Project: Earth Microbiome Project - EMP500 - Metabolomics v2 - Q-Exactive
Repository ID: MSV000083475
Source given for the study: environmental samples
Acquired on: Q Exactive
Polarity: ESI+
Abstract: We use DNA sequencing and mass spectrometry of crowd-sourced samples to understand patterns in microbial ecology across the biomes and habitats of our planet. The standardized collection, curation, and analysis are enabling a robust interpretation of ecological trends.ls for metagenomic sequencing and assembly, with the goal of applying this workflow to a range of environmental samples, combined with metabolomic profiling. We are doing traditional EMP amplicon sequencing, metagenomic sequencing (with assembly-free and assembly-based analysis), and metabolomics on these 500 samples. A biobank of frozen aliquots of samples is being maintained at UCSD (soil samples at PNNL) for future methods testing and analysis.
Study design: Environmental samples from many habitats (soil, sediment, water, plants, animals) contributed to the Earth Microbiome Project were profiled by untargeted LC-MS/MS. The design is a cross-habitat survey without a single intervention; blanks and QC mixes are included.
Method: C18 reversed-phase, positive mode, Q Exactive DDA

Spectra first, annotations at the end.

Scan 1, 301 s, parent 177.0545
s > 30 %: [107.0858	121.1012	149.0233 [C8H5O3+ (loss of C2H4)]]
m 10–30 %: [93.0700 [C7H9+ (loss of C3O3)]	95.0856]
w ≤ 10 %: [81.0700	121.0650 [C8H9O+ (loss of C2O2)]	131.0857	135.1165	149.0963]
Scan 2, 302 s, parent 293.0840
s > 30 %: [156.9953 [C6H5O3S+ (piece *S(=O)(=O)c1ccc(O)cc1)]	293.0839 [C15H17O4S+ (precursor)]]
m 10–30 %: [109.0283 [C6H5O2+ (loss of C9H12O2S)]	111.0440 [C6H7O2+ (loss of C9H10O2S)]	121.0395	251.0371 [C12H11O4S+ (loss of C3H6)]]
w ≤ 10 %: [65.0390	94.0412	175.0057	199.0419]
Scan 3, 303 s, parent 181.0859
s > 30 %: [57.0703 [C4H9+ (loss of C6H4O3)]	116.9718	125.0232 [C6H5O3+ (loss of C4H8)]	125.0961 [C8H13O+ (loss of C2O2)]	153.0909 [C9H13O2+ (loss of CO)]	181.0856 [C10H13O3+ (precursor)]]
m 10–30 %: [97.0284 [C5H5O2+ (loss of C5H8O)]	107.0854 [C8H11+ (loss of C2H2O3)]	121.1010	135.0803 [C9H11O+ (loss of CH2O2)]]
Scan 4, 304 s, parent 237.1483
s > 30 %: [57.0703 [C4H9+ (loss of C10H12O3)]	167.1429 [C11H19O+ (loss of C3H2O2)]]
m 10–30 %: [83.0855 [C6H11+ (loss of C8H10O3)]	127.0749 [C7H11O2+ (loss of C7H10O)]	153.0905 [C9H13O2+ (loss of C5H8O)]	181.0856 [C10H13O3+ (loss of C4H8)]	209.1528 [C13H21O2+ (loss of CO)]	219.1015	229.0742	237.1497 [C14H21O3+ (precursor)]]
Scan 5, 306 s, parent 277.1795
s > 30 %: [235.1691 [C15H23O2+ (loss of C2H2O)]	277.1796 [C17H25O3+ (precursor)]]
m 10–30 %: [57.0703 [C4H9+]	179.1065 [C11H15O2+ (loss of C6H10O)]]
w ≤ 10 %: [159.0804	159.1167	177.1270	183.1164	219.1374]

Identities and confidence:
1 (177.0545): Composition C10H9O3+; not identified further.
Possible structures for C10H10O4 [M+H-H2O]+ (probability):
Monoethyl phthalate, CCOC(=O)c1ccccc1C(=O)O 19%
none of these 81%
2 (293.0840): 4-((4-Isopropoxyphenyl)sulfonyl)phenol, CC(C)Oc1ccc(S(=O)(=O)c2ccc(O)cc2)cc1; C15H16O4S, [M+H]+. No standard was run.
Possible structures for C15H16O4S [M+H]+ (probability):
4-((4-Isopropoxyphenyl)sulfonyl)phenol, CC(C)Oc1ccc(S(=O)(=O)c2ccc(O)cc2)cc1 91%
none of these 9%
3 (181.0859): Composition C10H13O3+; not identified further.
4 (237.1483): Composition C14H21O3+; not identified further.
Possible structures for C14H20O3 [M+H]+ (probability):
3,5-ditert-butyloxepine-2,7-dione, CC(C)(C)c1cc(C(C)(C)C)c(=O)oc(=O)c1 6%
Ceratenolone, CCC(C)C1=CC(=O)C(C)(CC)C(=O)C1=CO 6%
none of these 88%
5 (277.1795): Composition C17H25O3+; not identified further.
